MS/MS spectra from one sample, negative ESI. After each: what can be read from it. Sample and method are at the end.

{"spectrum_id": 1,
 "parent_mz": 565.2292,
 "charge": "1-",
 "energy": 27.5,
 "msms": [[59.014,100,"C2H3O2-"],[329.140,6,"C19H21O5-"],[341.140,3],[69.038,2],[314.117,2]]}
Interpretation: [M+CH3COO]- of C26H34O10: Icariside E4, COc1cc(C2Oc3c(OC)cc(CCCO)cc3C2CO)ccc1OC1OC(C)C(O)C(O)C1O, or an isomer much like it. Likely class: 2-arylbenzofuran flavonoids. (p = 0.92).
Structure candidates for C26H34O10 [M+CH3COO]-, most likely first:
  Icariside E4, COc1cc(C2Oc3c(OC)cc(CCCO)cc3C2CO)ccc1OC1OC(C)C(O)C(O)C1O: 0.47
  Dihydrodehydrodiconiferyl alcohol 9-O-, COc1cc(C2Oc3c(OC)cc(CCCO)cc3C2COC2OC(C)C(O)C(O)C2O)ccc1O: 0.05
  COc1ccc(C2Oc3c(OC)cc(CCCO)cc3C2COC2OC(C)C(O)C(O)C2O)cc1O: 0.05
  something else: 0.43

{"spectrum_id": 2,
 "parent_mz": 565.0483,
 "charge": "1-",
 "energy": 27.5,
 "msms": [[78.959,100,"O3P-"],[323.029,73,"C9H12N2O9P-"],[96.970,37,"H2O4P-"],[565.048,20,"precursor"],[158.926,15],[241.012,9,"C6H10O8P-"],[111.020,9,"C4H3N2O2-"],[272.958,5,"C5H7O9P2-"],[384.985,4,"C9H11N2O11P2-"],[211.002,4,"C5H8O7P-"]]}
Interpretation: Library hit: Uridine diphosphate glucose; C15H24N2O17P2; [M-H]-; P(=O)(O)(OCC1OC(n2ccc(=O)[nH]c2=O)C(O)C1O)OP(=O)(O)OC1OC(CO)C(O)C(O)C1O. Isomers are not excluded.

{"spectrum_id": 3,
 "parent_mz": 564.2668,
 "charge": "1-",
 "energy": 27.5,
 "msms": [[389.218,100,"C19H33O8-"],[521.260,77,"C24H41O12- (loss of HNCO)"],[71.014,59,"C3H3O2-"],[101.025,42,"C4H5O3-"],[161.046,39,"C6H9O5-"],[59.014,36,"C2H3O2-"],[131.035,28,"C5H7O4-"],[85.030,23,"C4H5O2-"],[89.024,22,"C3H5O3-"],[113.025,20,"C5H5O3-"]]}
Interpretation: Best ion formula, uncertain: C25H42NO13-. (p = 0.77).

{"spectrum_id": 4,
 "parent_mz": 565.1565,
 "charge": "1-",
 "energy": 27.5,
 "msms": [[269.046,100,"C15H9O5-"],[565.156,19,"precursor"],[151.004,17],[152.012,12,"C7H4O4-•"],[178.999,11],[107.014,6],[270.049,5],[65.003,4,"C4HO-"],[225.056,4],[117.035,4]]}
Interpretation: Ion C26H29O14-, likely [M-H]- of C26H30O14; structure open. (p = 0.99).

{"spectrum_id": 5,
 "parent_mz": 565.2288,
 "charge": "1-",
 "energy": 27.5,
 "msms": [[565.229,100,"precursor"],[341.103,35,"C19H17O6-"],[326.080,26,"C18H14O6-•"],[373.129,19,"C20H21O7-"],[387.145,17,"C21H23O7-"],[550.206,16,"C27H34O12-•"],[327.088,9,"C18H15O6-"],[342.110,8],[402.168,7,"C22H26O7-•"],[356.127,7,"C20H20O6-•"]]}
Interpretation: Ion C28H37O12-, likely [M-H]- of C28H38O12; structure open. (p = 0.99).

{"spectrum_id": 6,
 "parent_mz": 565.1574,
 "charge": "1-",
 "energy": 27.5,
 "msms": [[269.046,100,"C15H9O5-"],[116.929,71],[565.151,22,"precursor"],[151.004,13],[152.012,9],[71.014,8,"C3H3O2-"],[99.926,8],[178.999,7],[403.179,6],[270.049,6]]}
Interpretation: Ion C26H29O14-, likely [M-H]- of C26H30O14; structure open. Likely class: Flavonoids. (p = 0.97).

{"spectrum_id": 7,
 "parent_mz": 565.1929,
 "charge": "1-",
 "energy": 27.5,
 "msms": [[59.014,100,"C2H3O2-"],[385.129,92,"C21H21O7-"],[89.025,89,"C3H5O3-"],[71.014,75,"C3H3O2-"],[269.046,52,"C15H9O5-"],[119.035,35,"C4H7O4-"],[325.108,35],[101.025,31,"C4H5O3-"],[113.025,27,"C5H5O3-"],[310.085,21,"C18H14O5-•"]]}
Interpretation: Ion C27H33O13-, likely [M-H]- of C27H34O13; structure open. (p = 0.99).

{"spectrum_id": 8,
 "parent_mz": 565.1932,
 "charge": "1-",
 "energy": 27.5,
 "msms": [[121.030,100,"C7H5O2-"],[137.061,29,"C8H9O2-"],[443.156,18,"C20H27O11-"],[101.024,7,"C4H5O3-"],[59.014,6,"C2H3O2-"],[71.014,6,"C3H3O2-"],[195.067,6,"C10H11O4-"],[281.103,5,"C14H17O6-"],[87.009,4,"C3H3O3-"],[89.025,4,"C3H5O3-"]]}
Interpretation: Ion C27H33O13-, likely [M-H]- of C27H34O13; structure open. (p = 0.96).

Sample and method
Species named by the depositors: Schisandra chinensis
Acquired on: Q Exactive
Dataset: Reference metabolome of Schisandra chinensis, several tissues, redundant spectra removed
